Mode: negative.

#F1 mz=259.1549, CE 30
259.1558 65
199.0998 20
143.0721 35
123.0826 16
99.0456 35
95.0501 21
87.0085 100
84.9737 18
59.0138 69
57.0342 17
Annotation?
Composition C13H23O5-; not identified further. Observed at 1009 s.
Annotated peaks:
  57.0342 = C3H5O-
  59.0138 = C2H3O2-
  87.0085 = C3H3O3-
  95.0501 = C6H7O-
  99.0456 = C5H7O2-
  143.0721 = C7H11O3-
  259.1558 = precursor

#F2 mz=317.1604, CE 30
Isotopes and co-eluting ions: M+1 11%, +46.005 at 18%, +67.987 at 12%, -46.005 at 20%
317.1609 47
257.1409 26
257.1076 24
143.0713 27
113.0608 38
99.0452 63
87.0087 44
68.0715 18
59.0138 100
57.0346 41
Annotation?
Composition C15H25O7-; not identified further. Observed at 1010 s.
Annotated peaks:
  57.0346 = C3H5O-
  59.0138 = C2H3O2-
  87.0087 = C3H3O3-
  99.0452 = C5H7O2-
  113.0608 = C6H9O2-
  143.0713 = C7H11O3-
  317.1609 = precursor

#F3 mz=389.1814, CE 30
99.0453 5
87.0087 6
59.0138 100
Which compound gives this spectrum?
Composition C18H29O9-; not identified further. Observed at 1007 s.
Annotated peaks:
  59.0138 = C2H3O2-
  87.0087 = C3H3O3-
  99.0453 = C5H7O2-

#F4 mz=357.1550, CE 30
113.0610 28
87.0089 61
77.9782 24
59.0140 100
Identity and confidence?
Composition C17H25O8-; not identified further. Observed at 1009 s.
Annotated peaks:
  59.0140 = C2H3O2-
  87.0089 = C3H3O3-
  113.0610 = C6H9O2-

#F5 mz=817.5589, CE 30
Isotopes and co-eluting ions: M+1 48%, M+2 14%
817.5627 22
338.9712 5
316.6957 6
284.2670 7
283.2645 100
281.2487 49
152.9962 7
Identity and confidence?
Unassigned. Observed at 1007 s.

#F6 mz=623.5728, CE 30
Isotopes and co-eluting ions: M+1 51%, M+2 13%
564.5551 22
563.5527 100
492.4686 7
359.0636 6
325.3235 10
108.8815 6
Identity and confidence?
Likely formula C36H72N2O2 ([M+CH3COO]-, ion C38H75N2O4-). Observed at 1009 s.
Ranked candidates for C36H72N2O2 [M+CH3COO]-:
  N-[2-(hexadecanoylamino)ethyl]octadecanamide, CCCCCCCCCCCCCCCCCC(=O)NCCNC(=O)CCCCCCCCCCCCCCC 0.12
  something else 0.88
Annotated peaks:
  563.5527 = C36H71N2O2- (loss of C2H4O2)

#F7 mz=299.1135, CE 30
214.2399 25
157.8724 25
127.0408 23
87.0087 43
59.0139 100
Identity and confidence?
Composition C14H19O7-; not identified further. Observed at 1008 s.
Annotated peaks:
  59.0139 = C2H3O2-
  87.0087 = C3H3O3-
  127.0408 = C6H7O3-

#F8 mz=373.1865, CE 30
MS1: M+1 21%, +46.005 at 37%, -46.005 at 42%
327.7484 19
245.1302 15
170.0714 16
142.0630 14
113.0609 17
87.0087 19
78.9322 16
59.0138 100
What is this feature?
Composition C18H29O8-; not identified further. Observed at 1007 s.
Annotated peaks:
  59.0138 = C2H3O2-
  87.0087 = C3H3O3-
  113.0609 = C6H9O2-

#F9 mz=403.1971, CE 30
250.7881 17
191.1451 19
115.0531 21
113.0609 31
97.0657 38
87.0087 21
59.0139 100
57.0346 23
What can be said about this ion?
Composition C19H31O9-; not identified further. Observed at 1009 s.
Annotated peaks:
  57.0346 = C3H5O-
  59.0139 = C2H3O2-
  87.0087 = C3H3O3-
  97.0657 = C6H9O-
  113.0609 = C6H9O2-
  191.1451 = C13H19O-

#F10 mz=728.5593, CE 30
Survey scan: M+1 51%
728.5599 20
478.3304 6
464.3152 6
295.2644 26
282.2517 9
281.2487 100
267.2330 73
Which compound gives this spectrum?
Likely formula C41H80NO7P ([M-H]-, ion C41H79NO7P-). Likely class: Glycerophospholipids. Observed at 1010 s.
Annotated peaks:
  267.2330 = C17H31O2-
  281.2487 = C18H33O2-
  295.2644 = C19H35O2-
  464.3152 = C23H47NO6P-
  478.3304 = C24H49NO6P-
  728.5599 = precursor

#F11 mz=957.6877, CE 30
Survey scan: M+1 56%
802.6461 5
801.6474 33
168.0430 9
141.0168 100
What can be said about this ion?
Unknown. Observed at 1012 s.

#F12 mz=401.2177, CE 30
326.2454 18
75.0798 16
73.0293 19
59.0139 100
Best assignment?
Composition C20H33O8-; not identified further. Observed at 1009 s.
Annotated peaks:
  59.0139 = C2H3O2-
  73.0293 = C3H5O2-

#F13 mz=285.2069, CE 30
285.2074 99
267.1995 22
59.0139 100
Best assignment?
Composition C16H29O4-; not identified further. Observed at 1011 s.
Annotated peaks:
  59.0139 = C2H3O2-
  285.2074 = precursor

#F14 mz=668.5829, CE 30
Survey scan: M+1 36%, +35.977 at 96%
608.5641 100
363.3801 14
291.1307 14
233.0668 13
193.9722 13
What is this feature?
Composition C40H78NO6-; not identified further. Likely class: Sphingolipids. Observed at 1011 s.
Annotated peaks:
  608.5641 = C38H74NO4- (loss of C2H4O2)

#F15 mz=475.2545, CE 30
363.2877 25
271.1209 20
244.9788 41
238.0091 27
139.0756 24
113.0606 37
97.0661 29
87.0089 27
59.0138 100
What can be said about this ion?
Composition C23H39O10-; not identified further. Observed at 1009 s.
Annotated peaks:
  59.0138 = C2H3O2-
  87.0089 = C3H3O3-
  97.0661 = C6H9O-
  113.0606 = C6H9O2-
  139.0756 = C8H11O2-

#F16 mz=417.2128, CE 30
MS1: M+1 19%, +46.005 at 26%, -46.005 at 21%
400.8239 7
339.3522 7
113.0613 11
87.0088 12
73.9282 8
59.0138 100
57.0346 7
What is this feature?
Composition C20H33O9-; not identified further. Observed at 1007 s.
Annotated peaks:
  57.0346 = C3H5O-
  59.0138 = C2H3O2-
  87.0088 = C3H3O3-
  113.0613 = C6H9O2-

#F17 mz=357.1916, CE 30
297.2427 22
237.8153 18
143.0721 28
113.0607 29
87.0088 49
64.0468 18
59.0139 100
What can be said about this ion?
Composition C18H29O7-; not identified further. Observed at 1008 s.
Annotated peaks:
  59.0139 = C2H3O2-
  87.0088 = C3H3O3-
  113.0607 = C6H9O2-
  143.0721 = C7H11O3-

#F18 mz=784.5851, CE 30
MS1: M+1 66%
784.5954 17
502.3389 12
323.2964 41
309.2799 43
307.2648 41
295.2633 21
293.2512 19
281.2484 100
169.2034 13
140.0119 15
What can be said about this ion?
Lipid: PE 39:2 (C44H84NO8P, [M-H]-). Observed at 1007 s.
Annotated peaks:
  140.0119 = C2H7NO4P-
  281.2484 = C18H33O2-
  295.2633 = C19H35O2-
  307.2648 = C20H35O2-
  309.2799 = C20H37O2-
  323.2964 = C21H39O2-
  784.5954 = precursor

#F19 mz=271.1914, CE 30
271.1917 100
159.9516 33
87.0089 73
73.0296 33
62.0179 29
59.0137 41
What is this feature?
Composition C15H27O4-; not identified further. Observed at 1008 s.
Annotated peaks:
  59.0137 = C2H3O2-
  73.0296 = C3H5O2-
  87.0089 = C3H3O3-
  271.1917 = precursor

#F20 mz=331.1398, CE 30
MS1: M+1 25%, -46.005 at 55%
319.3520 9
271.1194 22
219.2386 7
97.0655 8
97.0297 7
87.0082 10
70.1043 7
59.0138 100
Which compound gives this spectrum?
Composition C15H23O8-; not identified further. Observed at 1012 s.
Annotated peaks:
  59.0138 = C2H3O2-
  87.0082 = C3H3O3-
  97.0297 = C5H5O2-
  97.0655 = C6H9O-
  271.1194 = C13H19O6- (loss of C2H4O2)

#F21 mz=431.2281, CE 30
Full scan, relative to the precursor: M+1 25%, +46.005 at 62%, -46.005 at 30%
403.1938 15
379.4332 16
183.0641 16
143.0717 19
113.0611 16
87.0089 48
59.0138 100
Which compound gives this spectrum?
Composition C21H35O9-; not identified further. Observed at 1010 s.
Annotated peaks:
  59.0138 = C2H3O2-
  87.0089 = C3H3O3-
  113.0611 = C6H9O2-
  143.0717 = C7H11O3-

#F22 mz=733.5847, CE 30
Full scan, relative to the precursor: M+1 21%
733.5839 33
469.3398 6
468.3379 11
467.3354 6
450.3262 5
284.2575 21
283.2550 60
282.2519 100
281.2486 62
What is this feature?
No annotation. Observed at 1007 s.

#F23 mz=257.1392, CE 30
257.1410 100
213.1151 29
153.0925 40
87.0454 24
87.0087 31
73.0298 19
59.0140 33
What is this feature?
Composition C13H21O5-; not identified further. Observed at 1009 s.
Annotated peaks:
  59.0140 = C2H3O2-
  73.0298 = C3H5O2-
  87.0087 = C3H3O3-
  87.0454 = C4H7O2-
  153.0925 = C9H13O2-
  257.1410 = precursor

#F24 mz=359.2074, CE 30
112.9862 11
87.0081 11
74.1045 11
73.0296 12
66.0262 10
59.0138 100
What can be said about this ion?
Composition C18H31O7-; not identified further. Observed at 1007 s.
Annotated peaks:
  59.0138 = C2H3O2-
  73.0296 = C3H5O2-
  87.0081 = C3H3O3-

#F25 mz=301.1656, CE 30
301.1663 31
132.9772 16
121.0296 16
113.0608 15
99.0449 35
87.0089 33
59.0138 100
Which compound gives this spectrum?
Composition C15H25O6-; not identified further. Observed at 1012 s.
Annotated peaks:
  59.0138 = C2H3O2-
  87.0089 = C3H3O3-
  99.0449 = C5H7O2-
  113.0608 = C6H9O2-
  121.0296 = C7H5O2-
  132.9772 = C3HO6-
  301.1663 = precursor

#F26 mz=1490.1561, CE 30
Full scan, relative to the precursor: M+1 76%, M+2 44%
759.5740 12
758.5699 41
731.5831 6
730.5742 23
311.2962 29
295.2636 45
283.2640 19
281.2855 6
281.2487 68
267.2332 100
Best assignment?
Unassigned. Observed at 1008 s.

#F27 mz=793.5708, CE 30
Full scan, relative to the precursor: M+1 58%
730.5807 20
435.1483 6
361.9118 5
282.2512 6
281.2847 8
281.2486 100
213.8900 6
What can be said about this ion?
Unassigned. Observed at 1009 s.

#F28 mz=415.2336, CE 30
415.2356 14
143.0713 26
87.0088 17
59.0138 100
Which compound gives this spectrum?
Composition C21H35O8-; not identified further. Observed at 1011 s.
Annotated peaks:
  59.0138 = C2H3O2-
  87.0088 = C3H3O3-
  143.0713 = C7H11O3-
  415.2356 = precursor

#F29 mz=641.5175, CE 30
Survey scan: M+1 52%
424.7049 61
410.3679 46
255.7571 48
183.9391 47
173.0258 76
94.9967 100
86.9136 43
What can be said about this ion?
Unknown. Observed at 1011 s.

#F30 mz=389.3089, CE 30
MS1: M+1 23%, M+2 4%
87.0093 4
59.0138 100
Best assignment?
Formula only (level 4): C22H46O3S, [M-H]-. Observed at 1009 s.
Annotated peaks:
  59.0138 = C2H3O2-
  87.0093 = C3H3O3-

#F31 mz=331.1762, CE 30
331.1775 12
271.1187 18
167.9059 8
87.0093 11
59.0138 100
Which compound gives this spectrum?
Composition C16H27O7-; not identified further. Observed at 1007 s.
Annotated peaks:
  59.0138 = C2H3O2-
  87.0093 = C3H3O3-
  271.1187 = C13H19O6- (loss of C3H8O)
  331.1775 = precursor

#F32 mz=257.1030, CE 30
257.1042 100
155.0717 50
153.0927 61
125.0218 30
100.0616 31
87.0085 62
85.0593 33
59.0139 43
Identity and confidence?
Composition C12H17O6-; not identified further. Observed at 1007 s.
Annotated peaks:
  59.0139 = C2H3O2-
  87.0085 = C3H3O3-
  153.0927 = C9H13O2-
  155.0717 = C8H11O3-
  257.1042 = precursor

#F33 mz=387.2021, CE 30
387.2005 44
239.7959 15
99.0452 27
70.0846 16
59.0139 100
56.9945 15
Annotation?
Composition C19H31O8-; not identified further. Observed at 1010 s.
Annotated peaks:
  59.0139 = C2H3O2-
  99.0452 = C5H7O2-
  387.2005 = precursor

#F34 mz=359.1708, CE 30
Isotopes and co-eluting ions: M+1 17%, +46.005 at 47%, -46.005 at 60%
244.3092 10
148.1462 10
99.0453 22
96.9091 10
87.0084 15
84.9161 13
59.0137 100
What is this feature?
Composition C17H27O8-; not identified further. Observed at 1007 s.
Annotated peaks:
  59.0137 = C2H3O2-
  87.0084 = C3H3O3-
  99.0453 = C5H7O2-

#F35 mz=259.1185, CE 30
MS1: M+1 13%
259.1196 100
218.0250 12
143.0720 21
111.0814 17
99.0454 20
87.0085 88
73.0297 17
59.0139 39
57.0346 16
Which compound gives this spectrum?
Composition C12H19O6-; not identified further. Observed at 1010 s.
Annotated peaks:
  57.0346 = C3H5O-
  59.0139 = C2H3O2-
  73.0297 = C3H5O2-
  87.0085 = C3H3O3-
  99.0454 = C5H7O2-
  111.0814 = C7H11O-
  143.0720 = C7H11O3-
  259.1196 = precursor

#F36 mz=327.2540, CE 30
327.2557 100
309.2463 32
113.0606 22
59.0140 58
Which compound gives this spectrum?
Composition C19H35O4-; not identified further. Observed at 1011 s.
Annotated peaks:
  59.0140 = C2H3O2-
  113.0606 = C6H9O2-
  327.2557 = precursor

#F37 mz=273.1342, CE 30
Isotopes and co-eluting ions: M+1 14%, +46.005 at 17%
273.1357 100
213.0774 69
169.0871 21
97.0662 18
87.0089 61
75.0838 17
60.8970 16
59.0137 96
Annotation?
Composition C13H21O6-; not identified further. Observed at 1010 s.
Annotated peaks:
  59.0137 = C2H3O2-
  87.0089 = C3H3O3-
  97.0662 = C6H9O-
  169.0871 = C9H13O3-
  213.0774 = C10H13O5- (loss of C3H8O)
  273.1357 = precursor

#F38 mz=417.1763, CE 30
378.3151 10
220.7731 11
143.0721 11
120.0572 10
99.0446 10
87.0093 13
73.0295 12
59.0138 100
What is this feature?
Composition C19H29O10-; not identified further. Observed at 1012 s.
Annotated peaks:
  59.0138 = C2H3O2-
  73.0295 = C3H5O2-
  87.0093 = C3H3O3-
  99.0446 = C5H7O2-
  143.0721 = C7H11O3-

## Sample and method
Species: Caenorhabditis elegans
Instrument: Thermo Orbitrap ID-X Tribrid
Material: whole worms (day 1 adults)
Method: negative mode lipidomics, C18
Medium: NGM plates with OP50, 51 mM NaCl
Genotype: osm-8(dr170) mutant
Time: day 1 adult
Sample: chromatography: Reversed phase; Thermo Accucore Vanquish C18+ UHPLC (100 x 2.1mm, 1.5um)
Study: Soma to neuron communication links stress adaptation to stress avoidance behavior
